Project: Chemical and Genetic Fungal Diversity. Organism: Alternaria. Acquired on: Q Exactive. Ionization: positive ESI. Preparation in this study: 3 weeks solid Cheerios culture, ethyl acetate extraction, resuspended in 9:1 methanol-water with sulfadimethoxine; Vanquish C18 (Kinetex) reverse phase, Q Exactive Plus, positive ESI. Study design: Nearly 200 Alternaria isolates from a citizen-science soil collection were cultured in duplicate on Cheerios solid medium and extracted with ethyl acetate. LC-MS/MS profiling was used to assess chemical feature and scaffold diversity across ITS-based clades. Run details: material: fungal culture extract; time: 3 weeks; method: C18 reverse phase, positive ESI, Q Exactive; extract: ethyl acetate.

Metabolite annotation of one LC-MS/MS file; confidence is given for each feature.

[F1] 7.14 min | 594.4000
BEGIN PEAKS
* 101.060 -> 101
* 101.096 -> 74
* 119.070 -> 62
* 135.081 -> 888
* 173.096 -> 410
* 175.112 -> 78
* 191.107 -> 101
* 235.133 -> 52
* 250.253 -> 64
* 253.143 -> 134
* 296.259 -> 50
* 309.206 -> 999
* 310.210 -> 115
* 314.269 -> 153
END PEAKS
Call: Likely formula C33H52O8 ([M+NH4]+, ion C33H56NO8+). Class: Benzene and substituted derivatives. Estimated probability 0.99.
Ranked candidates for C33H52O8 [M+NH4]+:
CCCCOCCOCC(O)COc1ccc(C(C)(C)c2ccc(OCC(O)COCCOCCCC)cc2)cc1 (in silico): 21%
other: 79%

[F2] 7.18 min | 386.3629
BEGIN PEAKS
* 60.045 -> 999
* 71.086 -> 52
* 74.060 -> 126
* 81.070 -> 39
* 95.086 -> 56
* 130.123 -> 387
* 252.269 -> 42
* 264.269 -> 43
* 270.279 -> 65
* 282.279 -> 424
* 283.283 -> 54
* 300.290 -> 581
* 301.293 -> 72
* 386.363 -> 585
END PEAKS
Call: Composition C23H48NO3+; not identified further. Estimated probability 0.96.

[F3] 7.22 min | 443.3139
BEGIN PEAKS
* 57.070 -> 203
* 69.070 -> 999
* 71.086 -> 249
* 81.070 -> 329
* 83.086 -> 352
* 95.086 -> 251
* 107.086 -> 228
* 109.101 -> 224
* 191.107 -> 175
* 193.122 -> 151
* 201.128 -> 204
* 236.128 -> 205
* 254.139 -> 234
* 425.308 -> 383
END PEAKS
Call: Composition C28H43O4+; not identified further. Estimated probability 1.00.

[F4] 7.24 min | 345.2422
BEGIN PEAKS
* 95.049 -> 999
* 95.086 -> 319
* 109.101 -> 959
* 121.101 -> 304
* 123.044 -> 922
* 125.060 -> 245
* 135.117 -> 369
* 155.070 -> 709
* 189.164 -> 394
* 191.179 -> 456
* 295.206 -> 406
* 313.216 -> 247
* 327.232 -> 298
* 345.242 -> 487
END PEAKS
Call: Composition C22H33O3+; not identified further. Class: Prenol lipids. Estimated probability 1.00.

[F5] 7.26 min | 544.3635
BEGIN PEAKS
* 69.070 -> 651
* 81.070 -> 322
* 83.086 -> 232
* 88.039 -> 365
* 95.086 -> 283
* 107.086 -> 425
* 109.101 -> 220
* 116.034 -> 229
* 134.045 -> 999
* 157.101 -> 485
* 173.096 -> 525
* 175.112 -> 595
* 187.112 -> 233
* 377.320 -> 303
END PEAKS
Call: Composition C32H50NO6+; not identified further. Estimated probability 0.91.

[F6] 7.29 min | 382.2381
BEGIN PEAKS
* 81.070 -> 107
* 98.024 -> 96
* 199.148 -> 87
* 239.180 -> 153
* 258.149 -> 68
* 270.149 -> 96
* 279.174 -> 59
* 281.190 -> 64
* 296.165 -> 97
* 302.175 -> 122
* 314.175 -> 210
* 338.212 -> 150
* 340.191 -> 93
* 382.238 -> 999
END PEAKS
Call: Composition C24H32NO3+; not identified further. Estimated probability 1.00.
Ranked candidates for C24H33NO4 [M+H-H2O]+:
Altersetin, CC=CC=CC1C=CC2CC(C)CCC2C1(C)C(O)=C1C(=O)NC(C(C)O)C1=O: 30%
other: 70%

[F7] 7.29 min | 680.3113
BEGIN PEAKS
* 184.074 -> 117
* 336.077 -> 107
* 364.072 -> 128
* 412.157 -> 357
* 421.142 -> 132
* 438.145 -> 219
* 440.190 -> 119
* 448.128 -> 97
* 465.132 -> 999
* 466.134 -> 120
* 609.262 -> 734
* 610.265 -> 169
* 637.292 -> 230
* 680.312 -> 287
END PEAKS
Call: Not annotated.

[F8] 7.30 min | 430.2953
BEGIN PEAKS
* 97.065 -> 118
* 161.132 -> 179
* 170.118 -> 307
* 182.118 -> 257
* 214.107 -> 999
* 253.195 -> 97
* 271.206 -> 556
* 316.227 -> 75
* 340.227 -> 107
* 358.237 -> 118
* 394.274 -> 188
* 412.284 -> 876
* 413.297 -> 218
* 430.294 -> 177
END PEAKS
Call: C26H39NO4, [M+H]+: CCC(C)c1c(O)c(C(=O)C2C3C(C)CC(C)CC3C=CC2C2(C)OC2C)c(O)n1C or an isomer (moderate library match).

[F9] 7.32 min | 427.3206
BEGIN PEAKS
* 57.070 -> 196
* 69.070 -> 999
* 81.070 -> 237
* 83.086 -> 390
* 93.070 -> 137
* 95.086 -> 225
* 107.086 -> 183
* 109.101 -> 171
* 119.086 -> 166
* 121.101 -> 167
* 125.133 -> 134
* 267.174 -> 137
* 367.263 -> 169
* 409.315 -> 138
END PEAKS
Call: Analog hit: Ergosterol peroxide | CC(C)C(C)C=CC(C)C1CCC2C1(C)CCC1C23C=CC2(CC(O)CCC12C)OO3 | [M+H]+ | delta -2.0157 | -H2. That gives C28H42O3 ([M+H]+). The scaffold is a hypothesis.

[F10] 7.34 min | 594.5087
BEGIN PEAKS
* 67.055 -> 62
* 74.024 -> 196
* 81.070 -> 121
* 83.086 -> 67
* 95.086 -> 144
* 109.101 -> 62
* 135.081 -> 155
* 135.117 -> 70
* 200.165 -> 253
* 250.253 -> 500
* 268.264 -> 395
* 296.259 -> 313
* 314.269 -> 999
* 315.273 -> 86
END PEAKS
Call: Composition C36H68NO5+; not identified further. Estimated probability 0.94.

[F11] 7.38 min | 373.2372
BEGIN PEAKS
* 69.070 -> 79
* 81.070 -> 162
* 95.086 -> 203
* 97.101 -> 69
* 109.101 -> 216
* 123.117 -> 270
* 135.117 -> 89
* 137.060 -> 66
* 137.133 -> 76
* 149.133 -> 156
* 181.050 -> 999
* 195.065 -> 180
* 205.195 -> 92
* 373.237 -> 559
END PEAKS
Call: Composition C23H33O4+; not identified further. Estimated probability 0.93.

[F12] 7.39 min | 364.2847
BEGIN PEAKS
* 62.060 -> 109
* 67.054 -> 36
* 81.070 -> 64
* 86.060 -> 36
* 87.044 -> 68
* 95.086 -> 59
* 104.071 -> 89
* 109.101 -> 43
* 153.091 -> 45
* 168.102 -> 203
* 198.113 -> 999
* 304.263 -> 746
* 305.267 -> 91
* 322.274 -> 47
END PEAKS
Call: Composition C22H38NO3+; not identified further. Estimated probability 0.99.
Ranked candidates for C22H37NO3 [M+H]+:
CCC=CCC=CCC=CCCCCCCCC(=O)NCCOC(C)=O (in silico): 10%
other: 90%

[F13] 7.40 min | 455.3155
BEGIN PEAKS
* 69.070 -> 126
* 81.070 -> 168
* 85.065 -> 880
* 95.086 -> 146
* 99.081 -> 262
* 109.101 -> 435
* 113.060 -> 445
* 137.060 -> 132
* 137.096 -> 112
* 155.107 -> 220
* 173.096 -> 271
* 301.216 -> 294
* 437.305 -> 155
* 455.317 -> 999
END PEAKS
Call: Tentative composition C29H43O4+. Estimated probability 0.79.

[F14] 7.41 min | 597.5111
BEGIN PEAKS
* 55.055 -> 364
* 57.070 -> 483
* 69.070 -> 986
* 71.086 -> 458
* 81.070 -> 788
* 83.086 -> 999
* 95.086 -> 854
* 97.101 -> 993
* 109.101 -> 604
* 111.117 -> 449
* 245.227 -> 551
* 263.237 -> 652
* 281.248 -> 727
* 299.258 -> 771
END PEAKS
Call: Composition C36H69O6+; not identified further. Class: Fatty Acyls. Estimated probability 0.92.

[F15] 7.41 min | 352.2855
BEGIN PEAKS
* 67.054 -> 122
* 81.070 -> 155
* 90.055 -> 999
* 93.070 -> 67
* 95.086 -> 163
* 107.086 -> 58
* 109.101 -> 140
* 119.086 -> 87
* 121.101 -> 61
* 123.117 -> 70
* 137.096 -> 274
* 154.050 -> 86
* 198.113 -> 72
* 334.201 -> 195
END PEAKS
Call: [M+H]+ of C21H37NO3. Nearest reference: FA 18:2 amide of alanine; the fit is partial. Class: N-acyl amide.

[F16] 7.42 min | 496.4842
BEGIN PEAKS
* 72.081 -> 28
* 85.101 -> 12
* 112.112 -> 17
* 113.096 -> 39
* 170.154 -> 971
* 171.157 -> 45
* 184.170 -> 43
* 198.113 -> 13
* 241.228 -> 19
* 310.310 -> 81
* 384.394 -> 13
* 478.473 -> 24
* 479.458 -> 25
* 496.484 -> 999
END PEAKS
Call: Likely formula C30H61N3O2 ([M+H]+, ion C30H62N3O2+). Class: Fatty Acyls. Estimated probability 0.92.
Ranked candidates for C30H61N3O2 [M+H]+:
CCCCCCCCCCCCCCCC(=O)NCCCCNCCCNC(=O)CCCCCC (in silico): 11%
other: 89%

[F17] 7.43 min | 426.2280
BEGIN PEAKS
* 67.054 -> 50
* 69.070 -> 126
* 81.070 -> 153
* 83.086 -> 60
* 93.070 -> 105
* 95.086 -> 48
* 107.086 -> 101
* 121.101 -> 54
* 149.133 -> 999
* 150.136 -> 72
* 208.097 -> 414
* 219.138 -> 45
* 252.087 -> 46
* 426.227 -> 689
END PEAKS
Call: Composition C25H32NO5+; not identified further. Estimated probability 0.93.

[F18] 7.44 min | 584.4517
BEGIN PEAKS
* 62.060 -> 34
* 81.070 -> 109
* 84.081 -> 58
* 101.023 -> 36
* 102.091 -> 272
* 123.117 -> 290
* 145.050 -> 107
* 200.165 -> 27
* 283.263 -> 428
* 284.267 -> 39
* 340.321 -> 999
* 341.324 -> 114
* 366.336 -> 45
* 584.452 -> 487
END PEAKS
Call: Likely formula C33H61NO7 ([M+H]+, ion C33H62NO7+). Class: Fatty Acyls. Estimated probability 0.93.
Ranked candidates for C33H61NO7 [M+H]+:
CCCCCCCCCCCCCCCC(=O)OCCN1C(C)(C)CC(OC(=O)CCC(=O)OCCO)CC1(C)C (in silico): 19%
other: 81%

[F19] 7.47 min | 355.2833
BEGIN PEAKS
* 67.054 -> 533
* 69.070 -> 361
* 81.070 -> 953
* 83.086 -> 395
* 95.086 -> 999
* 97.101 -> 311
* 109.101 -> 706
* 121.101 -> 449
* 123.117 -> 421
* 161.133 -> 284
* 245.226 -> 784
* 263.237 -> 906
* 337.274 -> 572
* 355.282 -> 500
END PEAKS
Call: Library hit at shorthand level: MG 18:2 | C21H38O4 | [M+H]+. Class: monoacylglycerol.

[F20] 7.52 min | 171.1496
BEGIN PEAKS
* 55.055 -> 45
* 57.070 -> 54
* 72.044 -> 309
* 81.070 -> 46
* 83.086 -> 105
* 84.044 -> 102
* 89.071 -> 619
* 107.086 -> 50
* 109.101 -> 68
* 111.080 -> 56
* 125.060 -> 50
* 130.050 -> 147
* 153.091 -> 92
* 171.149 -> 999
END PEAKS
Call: Likely formula C9H18N2O ([M+H]+, ion C9H19N2O+). Estimated probability 0.93.
Ranked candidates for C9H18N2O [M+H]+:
3-Cyclohexyl-1,1-dimethylurea, CN(C)C(=O)NC1CCCCC1: 14%
other: 86%

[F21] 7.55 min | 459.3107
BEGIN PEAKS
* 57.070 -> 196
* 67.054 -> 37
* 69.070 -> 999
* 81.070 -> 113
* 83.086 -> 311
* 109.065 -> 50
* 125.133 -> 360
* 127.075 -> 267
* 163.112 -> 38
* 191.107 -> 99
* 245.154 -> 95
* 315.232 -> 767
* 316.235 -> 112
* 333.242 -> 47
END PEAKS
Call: Composition C28H43O5+; not identified further. Class: Prenol lipids. Estimated probability 0.98.

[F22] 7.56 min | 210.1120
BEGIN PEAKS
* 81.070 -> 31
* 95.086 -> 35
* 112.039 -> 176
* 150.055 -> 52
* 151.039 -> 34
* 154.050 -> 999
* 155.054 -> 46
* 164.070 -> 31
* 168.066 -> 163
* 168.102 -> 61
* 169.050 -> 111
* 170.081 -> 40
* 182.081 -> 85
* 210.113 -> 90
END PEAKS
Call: Composition C11H16NO3+; not identified further. Estimated probability 1.00.

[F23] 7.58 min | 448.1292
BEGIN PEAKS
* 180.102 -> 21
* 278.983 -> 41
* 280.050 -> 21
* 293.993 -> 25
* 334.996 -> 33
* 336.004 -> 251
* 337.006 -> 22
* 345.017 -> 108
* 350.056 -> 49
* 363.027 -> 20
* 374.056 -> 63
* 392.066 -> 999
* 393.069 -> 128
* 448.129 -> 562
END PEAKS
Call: No annotation.

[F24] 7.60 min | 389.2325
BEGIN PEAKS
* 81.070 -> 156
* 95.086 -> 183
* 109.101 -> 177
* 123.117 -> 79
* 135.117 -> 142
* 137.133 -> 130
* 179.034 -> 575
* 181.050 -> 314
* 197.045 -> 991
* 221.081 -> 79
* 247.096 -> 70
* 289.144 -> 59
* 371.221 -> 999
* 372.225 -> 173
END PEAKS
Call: Composition C23H33O5+; not identified further. Estimated probability 0.99.

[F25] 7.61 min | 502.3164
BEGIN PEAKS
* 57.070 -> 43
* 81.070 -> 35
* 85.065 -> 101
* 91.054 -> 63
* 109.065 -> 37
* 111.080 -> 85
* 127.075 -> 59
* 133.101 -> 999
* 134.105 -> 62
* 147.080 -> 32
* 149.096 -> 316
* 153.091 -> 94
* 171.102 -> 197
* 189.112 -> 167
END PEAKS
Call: Level 3: C29H40O6 | [M+NH4]+ | CCCc1ccc(C2OC(C(O)CO)C3OC(c4ccc(CCC)cc4)OC(CCC)C3O2)cc1 or isomer. Belongs to Benzene and substituted derivatives.

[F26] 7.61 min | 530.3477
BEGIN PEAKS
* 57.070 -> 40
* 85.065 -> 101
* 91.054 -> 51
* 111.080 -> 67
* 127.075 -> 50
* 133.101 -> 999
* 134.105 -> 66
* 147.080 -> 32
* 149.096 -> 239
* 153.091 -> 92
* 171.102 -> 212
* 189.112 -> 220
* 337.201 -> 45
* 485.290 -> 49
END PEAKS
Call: Composition C31H48NO6+; not identified further. Class: Benzene and substituted derivatives. Estimated probability 0.97.

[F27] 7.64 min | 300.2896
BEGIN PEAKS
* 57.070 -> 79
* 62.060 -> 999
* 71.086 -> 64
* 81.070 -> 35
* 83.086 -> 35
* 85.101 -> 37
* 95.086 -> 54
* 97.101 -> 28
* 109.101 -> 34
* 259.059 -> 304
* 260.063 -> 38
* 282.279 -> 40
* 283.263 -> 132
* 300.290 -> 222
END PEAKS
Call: [M+H]+, C18H37NO2, CCCCCCCCCCCCCCCC(=O)NCCO, Palmitoylethanolamide [level 2] Shorthand NAE 16:0. Branching and double-bond position are not determined by this spectrum. (Carboximidic acids and derivatives)

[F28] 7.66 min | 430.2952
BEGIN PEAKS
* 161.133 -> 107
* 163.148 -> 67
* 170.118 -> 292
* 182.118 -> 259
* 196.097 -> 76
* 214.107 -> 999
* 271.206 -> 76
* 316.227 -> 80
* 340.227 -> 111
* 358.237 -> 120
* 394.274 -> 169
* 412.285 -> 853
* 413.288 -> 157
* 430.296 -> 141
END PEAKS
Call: C26H39NO4, [M+H]+, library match (level 2). SMILES CCC(C)c1c(O)c(C(=O)C2C3C(C)CC(C)CC3C=CC2C2(C)OC2C)c(O)n1C

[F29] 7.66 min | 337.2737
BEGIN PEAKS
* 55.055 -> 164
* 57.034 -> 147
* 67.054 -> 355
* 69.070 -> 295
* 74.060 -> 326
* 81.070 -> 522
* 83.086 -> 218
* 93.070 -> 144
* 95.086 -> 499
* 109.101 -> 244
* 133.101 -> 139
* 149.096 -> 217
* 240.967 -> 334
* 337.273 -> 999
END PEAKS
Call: Composition C21H37O3+; not identified further. Estimated probability 1.00.

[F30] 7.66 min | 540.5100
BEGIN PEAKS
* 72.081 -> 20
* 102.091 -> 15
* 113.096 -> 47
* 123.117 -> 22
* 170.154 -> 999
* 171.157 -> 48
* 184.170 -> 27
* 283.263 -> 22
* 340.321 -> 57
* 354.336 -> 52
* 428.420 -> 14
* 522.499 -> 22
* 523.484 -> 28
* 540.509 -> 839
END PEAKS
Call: Tentative composition C32H66N3O3+. Estimated probability 0.61.
